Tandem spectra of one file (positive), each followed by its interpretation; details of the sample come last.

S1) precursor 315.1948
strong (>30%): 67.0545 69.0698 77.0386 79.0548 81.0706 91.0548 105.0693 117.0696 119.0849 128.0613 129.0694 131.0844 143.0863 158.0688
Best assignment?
Composition C20H27O3+; not identified further. Retention 9.1 min.
Assigned peaks: 67.0545 C5H7+ | 69.0698 C5H9+ | 77.0386 C6H5+ | 79.0548 C6H7+ | 81.0706 C6H9+ | 91.0548 C7H7+ | 105.0693 C8H9+ | 117.0696 C9H9+ | 119.0849 C9H11+ | 128.0613 C10H8+• | 129.0694 C10H9+ | 131.0844 C10H11+

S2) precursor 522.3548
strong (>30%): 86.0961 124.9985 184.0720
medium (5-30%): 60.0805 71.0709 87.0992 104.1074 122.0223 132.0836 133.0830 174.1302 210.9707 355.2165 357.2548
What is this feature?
lysophosphatidylcholine; LPC 18:1; C26H52NO7P; [M+H]+. Retention 9.3 min.
Assigned peaks: 60.0805 C3H10N+ | 86.0961 C5H12N+ | 104.1074 C5H14NO+ | 184.0720 C9H12O4+• | 357.2548 C20H38O3P+

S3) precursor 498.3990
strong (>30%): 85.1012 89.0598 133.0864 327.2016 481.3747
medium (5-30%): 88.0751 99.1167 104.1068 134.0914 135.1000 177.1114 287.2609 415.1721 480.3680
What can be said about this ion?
Ion C25H56NO8+, likely [M+NH4]+ of C25H52O8; structure open. Likely class: Organooxygen compounds. Retention 9.5 min.
Chance of each structure for C25H52O8 [M+NH4]+: CCCCCCCCCCCOCCOCCOCCOCCOCCOCCOCCO: 55% | something else: 45%
Assigned peaks: 85.1012 C6H13+ | 89.0598 C4H9O2+ | 99.1167 C7H15+ | 133.0864 C6H13O3+ | 177.1114 C8H17O4+ | 327.2016 C14H31O8+

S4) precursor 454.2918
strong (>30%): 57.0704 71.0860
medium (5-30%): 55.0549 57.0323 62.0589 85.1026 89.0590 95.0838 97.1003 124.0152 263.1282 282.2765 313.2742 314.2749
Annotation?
Composition C21H45NO7P+; not identified further. Likely class: Glycerophospholipids. Retention 9.1 min.
Assigned peaks: 55.0549 C4H7+ | 57.0704 C4H9+ | 71.0860 C5H11+ | 89.0590 C4H9O2+ | 97.1003 C7H13+ | 124.0152 C2H7NO3P+ | 313.2742 C19H37O3+

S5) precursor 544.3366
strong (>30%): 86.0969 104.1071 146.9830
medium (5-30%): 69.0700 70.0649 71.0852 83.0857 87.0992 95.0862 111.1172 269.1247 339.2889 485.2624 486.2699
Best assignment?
Ion C26H52NNaO7P+, likely [M+Na]+ of C26H52NO7P; structure open. Likely class: Glycerophospholipids. Retention 9.5 min.
Assigned peaks: 69.0700 C5H9+ | 70.0649 C4H8N+ | 71.0852 C5H11+ | 83.0857 C6H11+ | 86.0969 C5H12N+ | 95.0862 C7H11+ | 104.1071 C5H14NO+ | 111.1172 C8H15+ | 339.2889 C21H39O3+ | 485.2624 C23H43NaO7P+ loss of C3H9N

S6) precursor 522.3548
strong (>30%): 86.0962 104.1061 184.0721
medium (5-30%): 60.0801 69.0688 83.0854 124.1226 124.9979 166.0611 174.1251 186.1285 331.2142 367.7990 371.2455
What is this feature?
lysophosphatidylcholine; LPC 18:1; C26H52NO7P; [M+H]+. Retention 9.6 min.
Assigned peaks: 60.0801 C3H10N+ | 83.0854 C6H11+ | 86.0962 C5H12N+ | 104.1061 C5H14NO+ | 184.0721 C5H15NO4P+

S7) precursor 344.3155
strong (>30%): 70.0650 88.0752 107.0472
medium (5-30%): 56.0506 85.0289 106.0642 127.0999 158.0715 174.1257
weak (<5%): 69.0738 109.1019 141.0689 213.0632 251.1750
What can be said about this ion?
Composition C20H42NO3+; not identified further. Retention 9.2 min.
Chance of each structure for C20H41NO3 [M+H]+: N,N-bis(2-hydroxyethyl)hexadecanamide, CCCCCCCCCCCCCCCC(=O)N(CCO)CCO: 11% | 2-[hexadecyl(2-hydroxyethyl)amino]acetic acid, CCCCCCCCCCCCCCCCN(CCO)CC(=O)O: 5% | something else: 84%
Assigned peaks: 70.0650 C4H8N+ | 85.0289 C4H5O2+ | 88.0752 C4H10NO+ | 106.0642 C7H8N+

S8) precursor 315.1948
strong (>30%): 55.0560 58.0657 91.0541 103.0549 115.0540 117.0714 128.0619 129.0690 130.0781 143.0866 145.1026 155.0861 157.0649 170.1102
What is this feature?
Composition C20H27O3+; not identified further. Retention 9.3 min.
Assigned peaks: 91.0541 C7H7+ | 103.0549 C8H7+ | 115.0540 C9H7+ | 128.0619 C10H8+• | 129.0690 C10H9+ | 130.0781 C10H10+• | 155.0861 C12H11+ | 157.0649 C11H9O+

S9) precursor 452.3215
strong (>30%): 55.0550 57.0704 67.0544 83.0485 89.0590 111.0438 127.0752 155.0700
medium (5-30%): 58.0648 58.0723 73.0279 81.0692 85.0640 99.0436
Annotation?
Composition C22H46NO8+; not identified further. Retention 9.5 min.
Assigned peaks: 55.0550 C4H7+ | 57.0704 C4H9+ | 67.0544 C5H7+ | 73.0279 C3H5O2+ | 81.0692 C6H9+ | 83.0485 C5H7O+ | 85.0640 C5H9O+ | 89.0590 C4H9O2+ | 99.0436 C5H7O2+ | 111.0438 C6H7O2+ | 127.0752 C7H11O2+ | 155.0700 C8H11O3+

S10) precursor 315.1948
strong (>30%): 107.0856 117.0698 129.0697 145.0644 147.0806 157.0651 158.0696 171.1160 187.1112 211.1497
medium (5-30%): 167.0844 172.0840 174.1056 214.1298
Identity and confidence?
Ion C20H27O3+, likely [M+H]+ of C20H26O3; structure open. Retention 9.2 min.
Chance of each structure for C20H26O3 [M+H]+: CC(C)c1ccc2c(c1)C(=O)CC1C(C)(C(=O)O)CCCC21C: 23% | something else: 77%
Assigned peaks: 107.0856 C8H11+ | 117.0698 C9H9+ | 129.0697 C10H9+ | 145.0644 C10H9O+ | 147.0806 C10H11O+ | 157.0651 C11H9O+ | 167.0844 C13H11+ | 171.1160 C13H15+ | 187.1112 C13H15O+

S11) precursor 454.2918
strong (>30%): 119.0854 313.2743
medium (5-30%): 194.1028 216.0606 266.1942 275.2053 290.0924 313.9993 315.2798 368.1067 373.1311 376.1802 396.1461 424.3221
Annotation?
Level 3: LPE 16:0 | C21H44NO7P | [M+H]+. Retention 9.1 min.
Assigned peaks: 119.0854 C9H11+ | 313.2743 C19H37O3+

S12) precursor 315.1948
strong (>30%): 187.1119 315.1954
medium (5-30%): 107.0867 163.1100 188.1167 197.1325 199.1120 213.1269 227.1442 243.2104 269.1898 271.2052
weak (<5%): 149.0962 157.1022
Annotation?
Tentative: 1,4a-dimethyl-9-oxo-7-propan-2-yl-3,4,10,10a-tetrahydro-2H-phenanthrene-1-carboxylic acid (C20H26O3, [M+H]+), CC(C)c1ccc2c(c1)C(=O)CC1C(C)(C(=O)O)CCCC21C, or a close isomer. Belongs to Prenol lipids. Retention 9.1 min.
Assigned peaks: 187.1119 C13H15O+ | 199.1120 C14H15O+ | 213.1269 C15H17O+ | 269.1898 C19H25O+ loss of CH2O2 | 271.2052 C19H27O+ loss of CO2 | 315.1954 C20H27O3+ precursor

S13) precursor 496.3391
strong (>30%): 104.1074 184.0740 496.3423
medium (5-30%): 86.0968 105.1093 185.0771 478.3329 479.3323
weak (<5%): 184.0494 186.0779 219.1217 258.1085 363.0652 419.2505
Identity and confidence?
[M+H]+ of LPC 16:0, C24H50NO7P (rule-based lipid annotation). Retention 9.1 min.
Assigned peaks: 86.0968 C5H12N+ | 104.1074 C5H14NO+ | 184.0740 C5H15NO4P+ | 496.3423 C24H51NO7P+ precursor

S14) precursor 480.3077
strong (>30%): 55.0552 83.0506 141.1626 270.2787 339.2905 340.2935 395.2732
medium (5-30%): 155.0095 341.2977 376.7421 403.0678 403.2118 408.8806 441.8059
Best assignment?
Fragments are those of a lysophosphatidylethanolamine. Mass fits LPE 18:1, C23H46NO7P, as [M+H]+. Double-bond position and branching are not determined. Retention 9.2 min.
Assigned peaks: 141.1626 C10H21+ | 155.0095 C3H8O5P+ | 270.2787 C17H36NO+

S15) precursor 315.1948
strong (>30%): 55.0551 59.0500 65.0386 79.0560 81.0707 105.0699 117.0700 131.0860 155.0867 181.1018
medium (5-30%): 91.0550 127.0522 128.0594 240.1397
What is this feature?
Composition C20H27O3+; not identified further. Retention 10.3 min.
Assigned peaks: 55.0551 C4H7+ | 59.0500 C3H7O+ | 65.0386 C5H5+ | 81.0707 C6H9+ | 91.0550 C7H7+ | 105.0699 C8H9+ | 117.0700 C9H9+ | 131.0860 C10H11+ | 181.1018 C14H13+

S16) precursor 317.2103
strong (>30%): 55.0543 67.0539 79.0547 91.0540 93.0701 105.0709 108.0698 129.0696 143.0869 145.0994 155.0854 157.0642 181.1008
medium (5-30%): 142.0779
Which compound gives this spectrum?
Composition C20H29O3+; not identified further. Retention 9.1 min.
Assigned peaks: 55.0543 C4H7+ | 67.0539 C5H7+ | 79.0547 C6H7+ | 91.0540 C7H7+ | 93.0701 C7H9+ | 129.0696 C10H9+ | 142.0779 C11H10+• | 155.0854 C12H11+ | 157.0642 C11H9O+

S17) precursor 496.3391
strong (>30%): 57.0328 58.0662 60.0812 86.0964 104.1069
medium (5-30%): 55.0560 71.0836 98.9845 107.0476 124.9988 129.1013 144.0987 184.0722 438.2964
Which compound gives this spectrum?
Composition C24H51NO7P+; not identified further. Likely class: Glycerophospholipids. Retention 9.2 min.
Assigned peaks: 57.0328 C3H5O+ | 60.0812 C3H10N+ | 86.0964 C5H12N+ | 98.9845 H4O4P+ | 104.1069 C5H14NO+ | 124.9988 C2H6O4P+ | 184.0722 C5H15NO4P+ | 438.2964 C21H45NO6P+ loss of C3H6O

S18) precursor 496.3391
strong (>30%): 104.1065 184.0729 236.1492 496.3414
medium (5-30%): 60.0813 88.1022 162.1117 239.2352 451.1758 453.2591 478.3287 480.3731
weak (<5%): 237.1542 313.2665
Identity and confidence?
Lipid: LPC 16:0 (C24H50NO7P, [M+H]+). Retention 9.2 min.
Assigned peaks: 60.0813 C3H10N+ | 104.1065 C5H14NO+ | 162.1117 C7H16NO3+ | 184.0729 C5H15NO4P+ | 478.3287 C24H49NO6P+ loss of H2O | 496.3414 C24H51NO7P+ precursor

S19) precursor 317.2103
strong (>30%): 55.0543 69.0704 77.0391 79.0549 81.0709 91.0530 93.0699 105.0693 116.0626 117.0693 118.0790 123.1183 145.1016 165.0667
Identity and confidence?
Composition C20H29O3+; not identified further. Retention 9.6 min.
Chance of each structure for C20H32O5 [M+H-2H2O]+: PGI2, CCCCCC(O)C=CC1C(O)CC2OC(=CCCCC(=O)O)CC21: 10% | PGD2 (LMFA03010004), CCCCCC(O)C=CC1C(=O)CC(O)C1CC=CCCCC(=O)O: 3% | something else: 87%
Assigned peaks: 55.0543 C4H7+ | 69.0704 C5H9+ | 77.0391 C6H5+ | 79.0549 C6H7+ | 93.0699 C7H9+ | 105.0693 C8H9+ | 116.0626 C9H8+• | 117.0693 C9H9+ | 145.1016 C11H13+

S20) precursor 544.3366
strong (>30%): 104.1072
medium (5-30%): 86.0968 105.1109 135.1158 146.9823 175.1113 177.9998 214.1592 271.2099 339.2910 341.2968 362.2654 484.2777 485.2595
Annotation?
Ion C26H52NNaO7P+, likely [M+Na]+ of C26H52NO7P; structure open. Likely class: Glycerophospholipids. Retention 9.6 min.
Assigned peaks: 86.0968 C5H12N+ | 104.1072 C5H14NO+ | 135.1158 C10H15+ | 146.9823 C2H5NaO4P+ | 175.1113 C12H15O+ | 214.1592 C15H20N+ | 339.2910 C24H37N+• | 362.2654 C20H37NNaO3+

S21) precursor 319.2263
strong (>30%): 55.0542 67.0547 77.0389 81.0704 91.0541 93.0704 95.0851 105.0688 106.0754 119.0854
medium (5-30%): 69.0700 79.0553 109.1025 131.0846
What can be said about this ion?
Ion C20H31O3+, likely [M+H]+ of C20H30O3; structure open. Retention 9.3 min.
Chance of each structure for C20H30O3 [M+H]+: Steviol, C=C1CC23CCC4C(C)(C(=O)O)CCCC4(C)C2CCC1(O)C3: 16% | Galanolactone, CC1(C)CCCC2(C)C1CCC1(CO1)C2CC=C1CCOC1=O: 4% | something else: 80%
Assigned peaks: 55.0542 C4H7+ | 67.0547 C5H7+ | 69.0700 C5H9+ | 77.0389 C6H5+ | 81.0704 C6H9+ | 91.0541 C7H7+ | 93.0704 C7H9+ | 95.0851 C7H11+ | 105.0688 C8H9+ | 119.0854 C9H11+ | 131.0846 C10H11+

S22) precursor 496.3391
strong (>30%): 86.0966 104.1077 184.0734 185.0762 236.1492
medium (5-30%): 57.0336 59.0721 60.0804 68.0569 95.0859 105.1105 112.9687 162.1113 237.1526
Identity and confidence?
lysophosphatidylcholine; LPC 16:0; C24H50NO7P; [M+H]+. Retention 9.2 min.
Assigned peaks: 57.0336 C3H5O+ | 60.0804 C3H10N+ | 86.0966 C5H12N+ | 95.0859 C7H11+ | 104.1077 C5H14NO+ | 162.1113 C7H16NO3+ | 184.0734 C5H15NO4P+

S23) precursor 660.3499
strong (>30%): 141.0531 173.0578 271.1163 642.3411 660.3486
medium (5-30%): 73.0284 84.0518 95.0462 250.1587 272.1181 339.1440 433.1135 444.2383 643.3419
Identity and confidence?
Formula C38H44F3N5O2 ([M+H]+), rings plus double bonds: 18. No structure assigned. Retention 9.6 min.
Assigned peaks: 73.0284 C3H5O2+ | 141.0531 C5H7N3O2+• | 173.0578 C9H8F3+ | 250.1587 C18H20N+ | 271.1163 C12H14F3N4+ | 339.1440 C18H20F3NO2+• | 433.1135 C23H14F3N5O+• | 444.2383 C26H30N5O2+ | 642.3411 C38H43F3N5O+ loss of H2O | 660.3486 C38H45F3N5O2+ precursor

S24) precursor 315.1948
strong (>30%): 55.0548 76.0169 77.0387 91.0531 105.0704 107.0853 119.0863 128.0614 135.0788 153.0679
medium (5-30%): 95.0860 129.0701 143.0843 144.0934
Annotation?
Composition C20H27O3+; not identified further. Retention 9.6 min.
Assigned peaks: 55.0548 C4H7+ | 77.0387 C6H5+ | 91.0531 C7H7+ | 95.0860 C7H11+ | 105.0704 C8H9+ | 107.0853 C8H11+ | 119.0863 C9H11+ | 128.0614 C10H8+• | 129.0701 C10H9+ | 144.0934 C11H12+•

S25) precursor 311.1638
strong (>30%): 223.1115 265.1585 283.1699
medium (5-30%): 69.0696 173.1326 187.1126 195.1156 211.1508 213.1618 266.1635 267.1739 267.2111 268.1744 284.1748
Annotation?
Composition C20H23O3+; not identified further. Retention 9.4 min.
Assigned peaks: 69.0696 C5H9+ | 173.1326 C13H17+ | 195.1156 C15H15+ | 223.1115 C16H15O+ loss of C4H8O2 | 265.1585 C19H21O+ loss of CH2O2 | 267.1739 C19H23O+ loss of CO2 | 283.1699 C19H23O2+ loss of CO

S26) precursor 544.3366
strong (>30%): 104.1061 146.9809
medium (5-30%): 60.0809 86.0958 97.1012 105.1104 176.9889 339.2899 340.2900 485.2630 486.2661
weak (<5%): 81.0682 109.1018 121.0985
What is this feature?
Ion C26H52NNaO7P+, likely [M+Na]+ of C26H52NO7P; structure open. Likely class: Glycerophospholipids. Retention 9.5 min.
Assigned peaks: 60.0809 C3H10N+ | 86.0958 C5H12N+ | 97.1012 C7H13+ | 104.1061 C5H14NO+ | 109.1018 C8H13+ | 146.9809 C2H5NaO4P+ | 339.2899 C21H39O3+ | 485.2630 C23H43NaO7P+ loss of C3H9N

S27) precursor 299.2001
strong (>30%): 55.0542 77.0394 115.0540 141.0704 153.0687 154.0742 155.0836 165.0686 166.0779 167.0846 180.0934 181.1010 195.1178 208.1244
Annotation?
Composition C20H27O2+; not identified further. Retention 9.7 min.
Assigned peaks: 55.0542 C4H7+ | 77.0394 C6H5+ | 115.0540 C9H7+ | 141.0704 C11H9+ | 153.0687 C12H9+ | 166.0779 C13H10+• | 167.0846 C13H11+ | 180.0934 C14H12+• | 181.1010 C14H13+ | 208.1244 C16H16+•

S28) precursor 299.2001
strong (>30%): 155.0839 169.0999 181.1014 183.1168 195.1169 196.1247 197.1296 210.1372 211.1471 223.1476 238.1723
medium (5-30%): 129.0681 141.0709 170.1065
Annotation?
Composition C20H27O2+; not identified further. Retention 9.7 min.
Assigned peaks: 181.1014 C14H13+ | 183.1168 C14H15+ | 195.1169 C15H15+ | 196.1247 C15H16+• | 211.1471 C16H19+ loss of C4H8O2 | 223.1476 C17H19+ loss of C3H8O2

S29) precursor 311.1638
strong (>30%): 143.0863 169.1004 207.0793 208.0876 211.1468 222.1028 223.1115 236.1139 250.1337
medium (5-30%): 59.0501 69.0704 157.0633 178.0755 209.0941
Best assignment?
Composition C20H23O3+; not identified further. Retention 9.4 min.
Assigned peaks: 69.0704 C5H9+ | 143.0863 C11H11+ | 169.1004 C13H13+ | 207.0793 C15H11O+ | 208.0876 C15H12O+• | 222.1028 C16H14O+• | 223.1115 C16H15O+ loss of C4H8O2

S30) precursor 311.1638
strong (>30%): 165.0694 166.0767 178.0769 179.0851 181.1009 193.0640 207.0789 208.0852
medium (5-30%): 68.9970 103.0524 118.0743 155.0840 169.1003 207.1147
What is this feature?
Composition C20H23O3+; not identified further. Retention 9.4 min.
Assigned peaks: 68.9970 C3HO2+ | 165.0694 C13H9+ | 166.0767 C13H10+• | 169.1003 C13H13+ | 178.0769 C14H10+• | 179.0851 C14H11+ | 181.1009 C14H13+ | 193.0640 C14H9O+

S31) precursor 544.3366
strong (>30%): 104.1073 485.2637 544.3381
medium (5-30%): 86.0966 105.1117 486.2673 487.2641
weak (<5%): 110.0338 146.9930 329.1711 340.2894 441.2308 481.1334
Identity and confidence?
Ion C26H52NNaO7P+, likely [M+Na]+ of C26H52NO7P; structure open. Likely class: Glycerophospholipids. Retention 9.5 min.
Assigned peaks: 86.0966 C5H12N+ | 104.1073 C5H14NO+ | 485.2637 C23H43NaO7P+ loss of C3H9N | 544.3381 C26H52NNaO7P+ precursor

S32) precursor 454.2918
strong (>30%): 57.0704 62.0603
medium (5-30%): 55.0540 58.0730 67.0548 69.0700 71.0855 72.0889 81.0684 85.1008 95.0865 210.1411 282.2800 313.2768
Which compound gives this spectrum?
Ion C21H45NO7P+, likely [M+H]+ of C21H44NO7P; structure open. Likely class: Glycerophospholipids. Retention 9.0 min.
Assigned peaks: 55.0540 C4H7+ | 57.0704 C4H9+ | 62.0603 C2H8NO+ | 67.0548 C5H7+ | 69.0700 C5H9+ | 71.0855 C5H11+ | 85.1008 C6H13+

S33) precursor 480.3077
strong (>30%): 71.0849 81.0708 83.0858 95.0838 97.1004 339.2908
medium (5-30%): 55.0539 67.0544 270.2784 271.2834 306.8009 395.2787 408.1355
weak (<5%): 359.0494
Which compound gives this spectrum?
lysophosphatidylethanolamine; LPE 18:1; C23H46NO7P; [M+H]+. The chain is known only by its carbons and double bonds. Retention 9.2 min.
Assigned peaks: 55.0539 C4H7+ | 67.0544 C5H7+ | 71.0849 C5H11+ | 83.0858 C6H11+ | 97.1004 C7H13+ | 270.2784 C17H36NO+

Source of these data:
Sample origin: Tolypocladium inflatum
Instrument: 6545 Q-TOF LC/MS
Study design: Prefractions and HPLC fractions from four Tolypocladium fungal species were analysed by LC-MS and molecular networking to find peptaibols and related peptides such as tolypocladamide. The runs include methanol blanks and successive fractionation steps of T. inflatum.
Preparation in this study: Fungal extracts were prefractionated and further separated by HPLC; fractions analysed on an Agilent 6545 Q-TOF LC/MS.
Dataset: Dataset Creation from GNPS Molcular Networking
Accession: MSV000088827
